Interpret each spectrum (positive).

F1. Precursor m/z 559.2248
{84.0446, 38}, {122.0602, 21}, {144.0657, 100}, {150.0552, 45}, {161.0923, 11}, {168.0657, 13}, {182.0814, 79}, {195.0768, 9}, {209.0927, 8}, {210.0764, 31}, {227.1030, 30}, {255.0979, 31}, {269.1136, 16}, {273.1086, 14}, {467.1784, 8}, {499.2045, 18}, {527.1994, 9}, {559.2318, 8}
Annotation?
Ion C23H35N4O12+, likely [M+H]+ of C23H34N4O12; structure open. Confidence 0.90. It comes off at 211 s.
Assigned peaks: 84.0446 C4H6NO+; 122.0602 C7H8NO+; 144.0657 C6H10NO3+; 150.0552 C8H8NO2+; 161.0923 C6H13N2O3+; 168.0657 C8H10NO3+; 182.0814 C9H12NO3+; 195.0768 C9H11N2O3+; 209.0927 C10H13N2O3+; 210.0764 C10H12NO4+; 227.1030 C10H15N2O4+; 255.0979 C11H15N2O5+; 269.1136 C12H17N2O5+; 273.1086 C11H17N2O6+; 467.1784 C20H27N4O9+; 499.2045 C21H31N4O10+; 527.1994 C22H31N4O11+; 559.2318 precursor

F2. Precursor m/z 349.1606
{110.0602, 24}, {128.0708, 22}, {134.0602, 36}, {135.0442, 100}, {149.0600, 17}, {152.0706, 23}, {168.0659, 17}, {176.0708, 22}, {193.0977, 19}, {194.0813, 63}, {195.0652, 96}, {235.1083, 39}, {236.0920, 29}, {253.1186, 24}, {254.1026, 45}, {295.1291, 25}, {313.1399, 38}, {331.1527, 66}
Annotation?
Ion C14H25N2O8+, likely [M+H]+ of C14H24N2O8; structure open. Confidence 0.91. It comes off at 64 s.
Assigned peaks: 110.0602 C6H8NO+; 128.0708 C6H10NO2+; 134.0602 C8H8NO+; 135.0442 C8H7O2+; 149.0600 C9H9O2+; 152.0706 C8H10NO2+; 168.0659 C8H10NO3+; 176.0708 C10H10NO2+; 235.1083 C12H15N2O3+; 236.0920 C12H14NO4+; 253.1186 C12H17N2O4+; 254.1026 C12H16NO5+; 295.1291 C14H19N2O5+; 313.1399 C14H21N2O6+

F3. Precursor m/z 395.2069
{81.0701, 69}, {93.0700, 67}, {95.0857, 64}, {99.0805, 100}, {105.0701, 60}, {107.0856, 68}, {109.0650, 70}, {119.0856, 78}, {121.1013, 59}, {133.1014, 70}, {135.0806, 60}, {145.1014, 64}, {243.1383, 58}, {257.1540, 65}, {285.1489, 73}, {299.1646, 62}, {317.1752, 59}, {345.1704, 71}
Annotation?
Ion formula C21H31O7+; adduct and structure open. Confidence 1.00. It comes off at 539 s.
Assigned peaks: 81.0701 C6H9+; 93.0700 C7H9+; 95.0857 C7H11+; 99.0805 C6H11O+; 105.0701 C8H9+; 107.0856 C8H11+; 109.0650 C7H9O+; 119.0856 C9H11+; 121.1013 C9H13+; 133.1014 C10H13+; 135.0806 C9H11O+; 145.1014 C11H13+; 243.1383 C16H19O2+; 257.1540 C17H21O2+; 285.1489 C18H21O3+; 299.1646 C19H23O3+; 317.1752 C19H25O4+; 345.1704 C20H25O5+

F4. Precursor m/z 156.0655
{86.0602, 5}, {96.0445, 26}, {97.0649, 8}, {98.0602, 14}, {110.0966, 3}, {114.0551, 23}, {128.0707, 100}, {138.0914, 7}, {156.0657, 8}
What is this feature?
Ion formula C7H10NO3+; adduct and structure open. Confidence 0.99. It comes off at 171 s.
Assigned peaks: 86.0602 C4H8NO+; 96.0445 C5H6NO+; 97.0649 C6H9O+; 98.0602 C5H8NO+; 114.0551 C5H8NO2+; 128.0707 C6H10NO2+; 156.0657 precursor

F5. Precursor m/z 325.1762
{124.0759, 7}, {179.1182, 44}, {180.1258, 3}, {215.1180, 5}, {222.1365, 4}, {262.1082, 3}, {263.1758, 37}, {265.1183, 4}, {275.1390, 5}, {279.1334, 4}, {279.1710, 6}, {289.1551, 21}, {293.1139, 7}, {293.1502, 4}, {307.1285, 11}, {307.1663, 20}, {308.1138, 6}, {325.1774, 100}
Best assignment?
Ion formula C16H25N2O5+; adduct and structure open. Confidence 0.91. It comes off at 215 s.
Assigned peaks: 124.0759 C7H10NO+; 179.1182 C10H15N2O+; 215.1180 C13H15N2O+; 262.1082 C14H16NO4+; 263.1758 C15H23N2O2+; 265.1183 C13H17N2O4+; 275.1390 C15H19N2O3+; 279.1334 C14H19N2O4+; 279.1710 C15H23N2O3+; 289.1551 C16H21N2O3+; 293.1502 C15H21N2O4+; 307.1663 C16H23N2O4+; 325.1774 precursor

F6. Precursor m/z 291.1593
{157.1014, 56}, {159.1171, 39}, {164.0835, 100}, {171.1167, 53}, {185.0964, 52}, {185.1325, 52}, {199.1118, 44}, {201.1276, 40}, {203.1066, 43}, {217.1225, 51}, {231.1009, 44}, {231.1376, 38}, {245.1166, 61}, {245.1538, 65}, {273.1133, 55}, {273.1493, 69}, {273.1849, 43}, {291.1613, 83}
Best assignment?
No confident match or formula. It comes off at 8 s.

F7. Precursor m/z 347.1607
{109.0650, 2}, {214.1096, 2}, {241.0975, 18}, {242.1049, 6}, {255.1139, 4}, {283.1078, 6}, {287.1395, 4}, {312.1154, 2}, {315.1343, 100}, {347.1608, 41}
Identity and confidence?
Ion formula C18H23N2O5+; adduct and structure open. Confidence 1.00. It comes off at 229 s.
Assigned peaks: 241.0975 C14H13N2O2+; 283.1078 C16H15N2O3+; 287.1395 C16H19N2O3+; 315.1343 C17H19N2O4+; 347.1608 precursor

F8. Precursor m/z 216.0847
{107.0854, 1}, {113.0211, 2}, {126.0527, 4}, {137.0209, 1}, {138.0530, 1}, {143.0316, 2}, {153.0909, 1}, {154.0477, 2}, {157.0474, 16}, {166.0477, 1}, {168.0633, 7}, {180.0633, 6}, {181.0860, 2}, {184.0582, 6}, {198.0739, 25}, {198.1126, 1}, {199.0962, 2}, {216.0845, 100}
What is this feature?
Ion C7H15NNaO5+, likely [M+Na]+ of C7H15NO5; structure open. Confidence 0.92. It comes off at 35 s.
Assigned peaks: 113.0211 C3H6NaO3+; 126.0527 C4H9NNaO2+; 138.0530 C5H9NNaO2+; 143.0316 C4H8NaO4+; 154.0477 C5H9NNaO3+; 157.0474 C5H10NaO4+; 168.0633 C6H11NNaO3+; 184.0582 C6H11NNaO4+; 198.0739 C7H13NNaO4+; 216.0845 precursor

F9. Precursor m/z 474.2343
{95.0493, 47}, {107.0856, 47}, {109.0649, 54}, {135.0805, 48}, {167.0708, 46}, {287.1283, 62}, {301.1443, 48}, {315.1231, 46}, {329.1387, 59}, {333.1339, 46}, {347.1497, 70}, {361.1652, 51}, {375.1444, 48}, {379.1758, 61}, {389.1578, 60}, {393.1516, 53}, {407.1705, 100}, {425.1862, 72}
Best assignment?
Ion C22H36NO10+, likely [M+NH4]+ of C22H32O10; structure open. Confidence 0.94. It comes off at 456 s.
Assigned peaks: 95.0493 C6H7O+; 107.0856 C8H11+; 109.0649 C7H9O+; 135.0805 C9H11O+; 167.0708 C9H11O3+; 329.1387 C19H21O5+; 347.1497 C19H23O6+; 361.1652 C20H25O6+; 375.1444 C20H23O7+; 379.1758 C20H27O7+; 407.1705 C21H27O8+

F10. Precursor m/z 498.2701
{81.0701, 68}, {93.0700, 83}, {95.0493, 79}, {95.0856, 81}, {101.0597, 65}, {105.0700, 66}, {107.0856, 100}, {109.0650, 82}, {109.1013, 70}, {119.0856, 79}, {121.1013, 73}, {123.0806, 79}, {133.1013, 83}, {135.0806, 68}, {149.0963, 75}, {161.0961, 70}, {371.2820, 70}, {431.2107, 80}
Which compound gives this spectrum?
Ion formula C25H40NO9+; adduct and structure open. Confidence 0.97. It comes off at 540 s.
Assigned peaks: 81.0701 C6H9+; 93.0700 C7H9+; 95.0493 C6H7O+; 95.0856 C7H11+; 101.0597 C5H9O2+; 105.0700 C8H9+; 107.0856 C8H11+; 109.0650 C7H9O+; 109.1013 C8H13+; 119.0856 C9H11+; 121.1013 C9H13+; 123.0806 C8H11O+; 133.1013 C10H13+; 135.0806 C9H11O+; 149.0963 C10H13O+; 161.0961 C11H13O+

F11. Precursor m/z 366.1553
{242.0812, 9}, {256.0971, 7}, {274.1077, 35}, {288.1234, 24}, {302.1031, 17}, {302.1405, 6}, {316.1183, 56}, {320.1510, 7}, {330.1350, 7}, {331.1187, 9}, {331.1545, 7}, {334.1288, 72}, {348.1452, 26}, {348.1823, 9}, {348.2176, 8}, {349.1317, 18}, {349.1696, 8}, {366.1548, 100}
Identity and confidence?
Ion formula C18H24NO7+; adduct and structure open. Confidence 1.00. It comes off at 252 s.
Assigned peaks: 256.0971 C15H14NO3+; 274.1077 C15H16NO4+; 288.1234 C16H18NO4+; 302.1031 C16H16NO5+; 316.1183 C17H18NO5+; 330.1350 C18H20NO5+; 331.1187 C18H19O6+; 334.1288 C17H20NO6+; 348.1452 C18H22NO6+; 366.1548 precursor

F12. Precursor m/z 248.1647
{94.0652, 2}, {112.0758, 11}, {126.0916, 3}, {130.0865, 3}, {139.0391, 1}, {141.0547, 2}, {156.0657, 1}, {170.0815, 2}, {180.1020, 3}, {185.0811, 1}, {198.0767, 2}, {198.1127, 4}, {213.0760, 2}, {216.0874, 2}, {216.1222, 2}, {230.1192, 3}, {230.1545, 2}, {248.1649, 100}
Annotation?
Ion formula C15H22NO2+; adduct and structure open. Confidence 0.99. It comes off at 131 s.
Assigned peaks: 94.0652 C6H8N+; 112.0758 C6H10NO+; 126.0916 C7H12NO+; 130.0865 C6H12NO2+; 180.1020 C10H14NO2+; 230.1545 C15H20NO+; 248.1649 precursor

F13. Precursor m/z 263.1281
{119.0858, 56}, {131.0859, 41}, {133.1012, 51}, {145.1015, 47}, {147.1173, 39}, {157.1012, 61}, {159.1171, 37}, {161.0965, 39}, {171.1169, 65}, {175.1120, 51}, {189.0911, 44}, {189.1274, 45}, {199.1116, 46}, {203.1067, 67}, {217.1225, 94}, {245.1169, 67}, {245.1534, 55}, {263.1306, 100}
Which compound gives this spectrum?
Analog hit: Terrecyclic Acid | C=C1C(=O)CC2C3CCC(C(=O)O)C12CC3(C)C | [M+H]+ | delta +13.9793 | +O -H2. Likely C15H18O4, observed as [M+H]+. The link is tentative. It comes off at 25 s.
Assigned peaks: 119.0858 C9H11+; 131.0859 C10H11+; 133.1012 C10H13+; 145.1015 C11H13+; 147.1173 C11H15+; 157.1012 C12H13+; 159.1171 C12H15+; 161.0965 C11H13O+; 171.1169 C13H15+; 175.1120 C12H15O+; 189.0911 C12H13O2+; 189.1274 C13H17O+; 199.1116 C14H15O+; 203.1067 C13H15O2+; 217.1225 C14H17O2+; 245.1169 C15H17O3+; 263.1306 precursor

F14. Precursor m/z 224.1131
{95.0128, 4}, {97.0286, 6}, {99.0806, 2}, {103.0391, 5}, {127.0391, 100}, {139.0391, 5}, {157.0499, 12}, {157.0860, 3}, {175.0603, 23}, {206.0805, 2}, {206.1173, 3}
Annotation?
Ion C8H18NO6+, likely [M+NH4]+ of C8H14O6; structure open. Confidence 0.91. It comes off at 106 s.
Assigned peaks: 95.0128 C5H3O2+; 97.0286 C5H5O2+; 103.0391 C4H7O3+; 127.0391 C6H7O3+; 139.0391 C7H7O3+; 157.0499 C7H9O4+; 175.0603 C7H11O5+

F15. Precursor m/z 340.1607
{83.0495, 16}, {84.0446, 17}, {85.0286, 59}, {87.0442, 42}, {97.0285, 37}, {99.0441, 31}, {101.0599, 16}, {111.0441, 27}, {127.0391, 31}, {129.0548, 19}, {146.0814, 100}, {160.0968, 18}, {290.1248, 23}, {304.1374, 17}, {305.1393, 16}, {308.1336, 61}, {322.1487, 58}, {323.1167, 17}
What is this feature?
Ion C13H26NO9+, likely [M+H]+ of C13H25NO9; structure open. Confidence 0.91. It comes off at 50 s.
Structure candidates for C13H25NO9 [M+H]+, most likely first: Camiglibose, COC1OC(CN2CC(O)C(O)C(O)C2CO)C(O)C(O)C1O: 0.20; OCC1NC(CC2OC(CO)C(O)C(O)C2O)C(O)C(O)C1O: 0.03; other: 0.77
Assigned peaks: 83.0495 C5H7O+; 84.0446 C4H6NO+; 85.0286 C4H5O2+; 87.0442 C4H7O2+; 97.0285 C5H5O2+; 99.0441 C5H7O2+; 101.0599 C5H9O2+; 111.0441 C6H7O2+; 127.0391 C6H7O3+; 129.0548 C6H9O3+; 146.0814 C6H12NO3+; 160.0968 C7H14NO3+; 308.1336 C12H22NO8+

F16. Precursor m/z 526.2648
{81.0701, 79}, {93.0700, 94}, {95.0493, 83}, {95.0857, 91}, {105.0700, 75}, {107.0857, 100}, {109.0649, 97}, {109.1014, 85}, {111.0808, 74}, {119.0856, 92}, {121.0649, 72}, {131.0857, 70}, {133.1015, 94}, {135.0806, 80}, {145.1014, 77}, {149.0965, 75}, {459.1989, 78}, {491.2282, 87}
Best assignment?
Ion formula C26H40NO10+; adduct and structure open. Confidence 0.99. It comes off at 510 s.
Assigned peaks: 81.0701 C6H9+; 93.0700 C7H9+; 95.0493 C6H7O+; 95.0857 C7H11+; 105.0700 C8H9+; 107.0857 C8H11+; 109.0649 C7H9O+; 109.1014 C8H13+; 111.0808 C7H11O+; 119.0856 C9H11+; 121.0649 C8H9O+; 131.0857 C10H11+; 133.1015 C10H13+; 135.0806 C9H11O+; 145.1014 C11H13+; 149.0965 C10H13O+; 491.2282 C26H35O9+

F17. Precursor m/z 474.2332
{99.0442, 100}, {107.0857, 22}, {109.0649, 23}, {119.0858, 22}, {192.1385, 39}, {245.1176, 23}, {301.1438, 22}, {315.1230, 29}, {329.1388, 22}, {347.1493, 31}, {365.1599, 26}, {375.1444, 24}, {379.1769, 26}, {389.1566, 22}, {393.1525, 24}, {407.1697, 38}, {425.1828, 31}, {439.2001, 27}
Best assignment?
Ion formula C22H36NO10+; adduct and structure open. Confidence 0.98. It comes off at 479 s.
Assigned peaks: 99.0442 C5H7O2+; 107.0857 C8H11+; 109.0649 C7H9O+; 119.0858 C9H11+; 192.1385 C12H18NO+; 245.1176 C15H17O3+; 329.1388 C19H21O5+; 347.1493 C19H23O6+; 365.1599 C19H25O7+; 375.1444 C20H23O7+; 407.1697 C21H27O8+

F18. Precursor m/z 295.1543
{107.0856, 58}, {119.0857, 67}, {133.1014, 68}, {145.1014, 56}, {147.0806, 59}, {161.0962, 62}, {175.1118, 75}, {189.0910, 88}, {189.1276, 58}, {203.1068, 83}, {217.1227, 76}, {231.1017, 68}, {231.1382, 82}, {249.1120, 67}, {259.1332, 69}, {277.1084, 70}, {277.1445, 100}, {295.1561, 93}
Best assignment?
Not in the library, but it fragments like Damsin (C=C1C(=O)OC2C1CCC(C)C1CCC(=O)C12C) offset by +46.0055 = +CH2O2. Formula C16H22O5, [M+H]+. The scaffold is a hypothesis. It comes off at 10 s.
Assigned peaks: 107.0856 C8H11+; 119.0857 C9H11+; 133.1014 C10H13+; 145.1014 C11H13+; 147.0806 C10H11O+; 161.0962 C11H13O+; 175.1118 C12H15O+; 189.0910 C12H13O2+; 189.1276 C13H17O+; 203.1068 C13H15O2+; 217.1227 C14H17O2+; 231.1382 C15H19O2+; 259.1332 C16H19O3+; 277.1445 C16H21O4+; 295.1561 precursor

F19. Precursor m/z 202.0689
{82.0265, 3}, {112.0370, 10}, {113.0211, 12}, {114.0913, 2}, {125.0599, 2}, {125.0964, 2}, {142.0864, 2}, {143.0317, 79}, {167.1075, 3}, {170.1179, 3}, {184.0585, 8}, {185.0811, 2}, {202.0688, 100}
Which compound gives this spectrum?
Ion C6H13NNaO5+, likely [M+Na]+ of C6H13NO5; structure open. Confidence 0.95. It comes off at 36 s.
Structure candidates for C6H13NO5 [M+Na]+, most likely first: Glucosamine, NC1C(O)OC(CO)C(O)C1O: 0.30; 2-amino-3,4,5,6-tetrahydroxyhexanal, NC(C=O)C(O)C(O)C(O)CO: 0.10; 6-iminohexane-1,2,3,4,5-pentol, N=CC(O)C(O)C(O)C(O)CO: 0.03; other: 0.57
Assigned peaks: 112.0370 C3H7NNaO2+; 113.0211 C3H6NaO3+; 143.0317 C4H8NaO4+; 184.0585 C6H11NNaO4+; 202.0688 precursor

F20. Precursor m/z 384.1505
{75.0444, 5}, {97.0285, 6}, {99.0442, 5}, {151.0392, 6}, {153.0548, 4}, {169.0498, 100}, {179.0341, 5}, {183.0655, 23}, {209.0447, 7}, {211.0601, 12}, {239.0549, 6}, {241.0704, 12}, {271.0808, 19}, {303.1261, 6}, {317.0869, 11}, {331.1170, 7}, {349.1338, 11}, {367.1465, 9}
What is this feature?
Ion C14H26NO11+, likely [M+NH4]+ of C14H22O11; structure open. Confidence 0.95. It comes off at 208 s.
Assigned peaks: 75.0444 C3H7O2+; 97.0285 C5H5O2+; 99.0442 C5H7O2+; 151.0392 C8H7O3+; 153.0548 C8H9O3+; 169.0498 C8H9O4+; 179.0341 C9H7O4+; 183.0655 C9H11O4+; 209.0447 C10H9O5+; 211.0601 C10H11O5+; 239.0549 C11H11O6+; 241.0704 C11H13O6+; 271.0808 C12H15O7+; 317.0869 C13H17O9+

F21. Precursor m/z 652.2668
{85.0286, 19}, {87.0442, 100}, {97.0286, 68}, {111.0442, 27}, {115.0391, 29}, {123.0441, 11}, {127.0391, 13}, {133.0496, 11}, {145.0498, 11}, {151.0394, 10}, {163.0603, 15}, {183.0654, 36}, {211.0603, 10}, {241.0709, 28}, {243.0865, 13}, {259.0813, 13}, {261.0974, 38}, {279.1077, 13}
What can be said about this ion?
Ion C24H46NO19+, likely [M+NH4]+ of C24H42O19; structure open. Confidence 0.98. It comes off at 139 s.
Assigned peaks: 85.0286 C4H5O2+; 87.0442 C4H7O2+; 97.0286 C5H5O2+; 111.0442 C6H7O2+; 115.0391 C5H7O3+; 123.0441 C7H7O2+; 127.0391 C6H7O3+; 133.0496 C5H9O4+; 145.0498 C6H9O4+; 151.0394 C8H7O3+; 163.0603 C6H11O5+; 183.0654 C9H11O4+; 211.0603 C10H11O5+; 241.0709 C11H13O6+; 243.0865 C11H15O6+; 259.0813 C11H15O7+; 261.0974 C11H17O7+; 279.1077 C11H19O8+

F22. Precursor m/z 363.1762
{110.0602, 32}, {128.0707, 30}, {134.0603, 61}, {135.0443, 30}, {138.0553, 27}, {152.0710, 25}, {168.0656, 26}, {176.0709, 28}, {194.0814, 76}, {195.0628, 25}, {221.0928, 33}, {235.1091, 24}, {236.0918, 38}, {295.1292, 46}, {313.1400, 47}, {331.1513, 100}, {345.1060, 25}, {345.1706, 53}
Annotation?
Ion C15H27N2O8+, likely [M+H]+ of C15H26N2O8; structure open. Likely class: Organooxygen compounds. Confidence 0.93. It comes off at 72 s.
Assigned peaks: 110.0602 C6H8NO+; 128.0707 C6H10NO2+; 134.0603 C8H8NO+; 135.0443 C8H7O2+; 138.0553 C7H8NO2+; 152.0710 C8H10NO2+; 168.0656 C8H10NO3+; 176.0709 C10H10NO2+; 194.0814 C10H12NO3+; 236.0918 C12H14NO4+; 295.1292 C14H19N2O5+; 313.1400 C14H21N2O6+; 331.1513 C14H23N2O7+

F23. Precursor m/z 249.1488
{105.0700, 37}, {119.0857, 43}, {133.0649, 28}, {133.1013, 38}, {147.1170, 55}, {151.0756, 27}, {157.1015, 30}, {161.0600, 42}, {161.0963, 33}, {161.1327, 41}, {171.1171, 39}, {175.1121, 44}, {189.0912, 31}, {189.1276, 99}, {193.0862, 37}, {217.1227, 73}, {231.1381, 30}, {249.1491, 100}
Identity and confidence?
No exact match. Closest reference: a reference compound, COC(=O)C1=CC(O)C23OOC1CC2(C)CCC3C(C)C ([M+H-2H2O]+ 261.1485), shifted by -12.0000 (-C). That gives C15H21O3+. The scaffold is a hypothesis. It comes off at 570 s.
Assigned peaks: 105.0700 C8H9+; 119.0857 C9H11+; 133.0649 C9H9O+; 133.1013 C10H13+; 147.1170 C11H15+; 151.0756 C9H11O2+; 157.1015 C12H13+; 161.0600 C10H9O2+; 161.0963 C11H13O+; 161.1327 C12H17+; 171.1171 C13H15+; 175.1121 C12H15O+; 189.1276 C13H17O+; 193.0862 C11H13O3+; 217.1227 C14H17O2+; 231.1381 C15H19O2+; 249.1491 precursor

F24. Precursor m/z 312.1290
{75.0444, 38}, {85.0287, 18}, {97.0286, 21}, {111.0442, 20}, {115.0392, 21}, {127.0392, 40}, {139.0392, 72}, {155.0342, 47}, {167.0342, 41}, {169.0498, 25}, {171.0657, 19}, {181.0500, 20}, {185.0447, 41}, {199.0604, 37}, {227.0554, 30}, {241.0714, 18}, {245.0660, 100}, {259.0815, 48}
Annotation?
Ion C11H22NO9+, likely [M+NH4]+ of C11H18O9; structure open. Confidence 0.99. It comes off at 79 s.
Assigned peaks: 75.0444 C3H7O2+; 85.0287 C4H5O2+; 97.0286 C5H5O2+; 111.0442 C6H7O2+; 115.0392 C5H7O3+; 127.0392 C6H7O3+; 139.0392 C7H7O3+; 155.0342 C7H7O4+; 167.0342 C8H7O4+; 169.0498 C8H9O4+; 171.0657 C8H11O4+; 181.0500 C9H9O4+; 185.0447 C8H9O5+; 199.0604 C9H11O5+; 227.0554 C10H11O6+; 241.0714 C11H13O6+; 245.0660 C10H13O7+; 259.0815 C11H15O7+

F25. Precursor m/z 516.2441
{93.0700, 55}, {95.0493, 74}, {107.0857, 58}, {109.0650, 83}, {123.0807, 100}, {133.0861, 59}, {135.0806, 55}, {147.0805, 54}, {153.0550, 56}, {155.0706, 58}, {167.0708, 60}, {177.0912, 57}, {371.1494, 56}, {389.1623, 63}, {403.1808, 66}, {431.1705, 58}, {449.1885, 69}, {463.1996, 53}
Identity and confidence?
Ion formula C24H38NO11+; adduct and structure open. Confidence 0.99. It comes off at 407 s.
Assigned peaks: 93.0700 C7H9+; 95.0493 C6H7O+; 107.0857 C8H11+; 109.0650 C7H9O+; 123.0807 C8H11O+; 133.0861 C6H13O3+; 135.0806 C9H11O+; 147.0805 C10H11O+; 153.0550 C8H9O3+; 155.0706 C8H11O3+; 167.0708 C9H11O3+; 177.0912 C11H13O2+; 371.1494 C21H23O6+; 431.1705 C23H27O8+; 449.1885 C19H31NO11+•

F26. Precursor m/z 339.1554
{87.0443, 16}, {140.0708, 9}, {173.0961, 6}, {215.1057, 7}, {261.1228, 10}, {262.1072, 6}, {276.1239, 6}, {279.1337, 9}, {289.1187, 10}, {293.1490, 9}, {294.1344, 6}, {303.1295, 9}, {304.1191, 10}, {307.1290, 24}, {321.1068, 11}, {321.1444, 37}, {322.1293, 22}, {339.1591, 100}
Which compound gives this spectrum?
Unassigned. It comes off at 197 s.

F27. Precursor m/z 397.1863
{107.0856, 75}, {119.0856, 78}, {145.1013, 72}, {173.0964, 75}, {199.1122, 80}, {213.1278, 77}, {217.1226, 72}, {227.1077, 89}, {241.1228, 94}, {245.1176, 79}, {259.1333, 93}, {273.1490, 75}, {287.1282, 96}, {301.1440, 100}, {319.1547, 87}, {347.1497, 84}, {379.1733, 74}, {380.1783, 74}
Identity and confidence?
Ion C20H29O8+, likely [M+H]+ of C20H28O8; structure open. Confidence 0.93. It comes off at 440 s.
Assigned peaks: 107.0856 C8H11+; 119.0856 C9H11+; 145.1013 C11H13+; 173.0964 C12H13O+; 199.1122 C14H15O+; 213.1278 C15H17O+; 217.1226 C14H17O2+; 245.1176 C15H17O3+; 259.1333 C16H19O3+; 273.1490 C17H21O3+; 287.1282 C17H19O4+; 301.1440 C18H21O4+; 319.1547 C18H23O5+; 347.1497 C19H23O6+

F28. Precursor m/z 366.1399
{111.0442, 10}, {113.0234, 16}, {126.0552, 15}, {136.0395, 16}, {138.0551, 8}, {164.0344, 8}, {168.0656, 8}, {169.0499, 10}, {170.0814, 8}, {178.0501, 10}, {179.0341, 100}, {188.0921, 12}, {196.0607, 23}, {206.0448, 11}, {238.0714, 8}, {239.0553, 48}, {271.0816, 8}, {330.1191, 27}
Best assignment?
Ion C14H24NO10+, likely [M+H]+ of C14H23NO10; structure open. Confidence 0.96. It comes off at 71 s.
Assigned peaks: 111.0442 C6H7O2+; 113.0234 C5H5O3+; 126.0552 C6H8NO2+; 136.0395 C7H6NO2+; 138.0551 C7H8NO2+; 164.0344 C8H6NO3+; 168.0656 C8H10NO3+; 169.0499 C8H9O4+; 170.0814 C8H12NO3+; 178.0501 C9H8NO3+; 179.0341 C9H7O4+; 188.0921 C8H14NO4+; 196.0607 C9H10NO4+; 238.0714 C11H12NO5+; 239.0553 C11H11O6+; 271.0816 C12H15O7+; 330.1191 C14H20NO8+

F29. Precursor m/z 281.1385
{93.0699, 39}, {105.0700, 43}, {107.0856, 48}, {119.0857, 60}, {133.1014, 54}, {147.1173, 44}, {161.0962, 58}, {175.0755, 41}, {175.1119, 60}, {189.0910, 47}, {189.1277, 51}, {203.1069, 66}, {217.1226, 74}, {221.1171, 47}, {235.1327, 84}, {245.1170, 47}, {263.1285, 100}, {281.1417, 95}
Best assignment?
C15H20O5, [M+H]+: CC1C(=O)OC2C1CCC1(C)C(=O)C(=O)C(O)C(C)C21 or an isomer (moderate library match). It comes off at 5 s.
Assigned peaks: 93.0699 C7H9+; 105.0700 C8H9+; 107.0856 C8H11+; 119.0857 C9H11+; 133.1014 C10H13+; 147.1173 C11H15+; 161.0962 C11H13O+; 175.0755 C11H11O2+; 175.1119 C12H15O+; 189.0910 C12H13O2+; 189.1277 C13H17O+; 217.1226 C14H17O2+; 235.1327 C14H19O3+; 245.1170 C15H17O3+; 263.1285 C15H19O4+; 281.1417 precursor

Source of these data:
Source given for the study: environmental samples
MS platform: Q Exactive
Study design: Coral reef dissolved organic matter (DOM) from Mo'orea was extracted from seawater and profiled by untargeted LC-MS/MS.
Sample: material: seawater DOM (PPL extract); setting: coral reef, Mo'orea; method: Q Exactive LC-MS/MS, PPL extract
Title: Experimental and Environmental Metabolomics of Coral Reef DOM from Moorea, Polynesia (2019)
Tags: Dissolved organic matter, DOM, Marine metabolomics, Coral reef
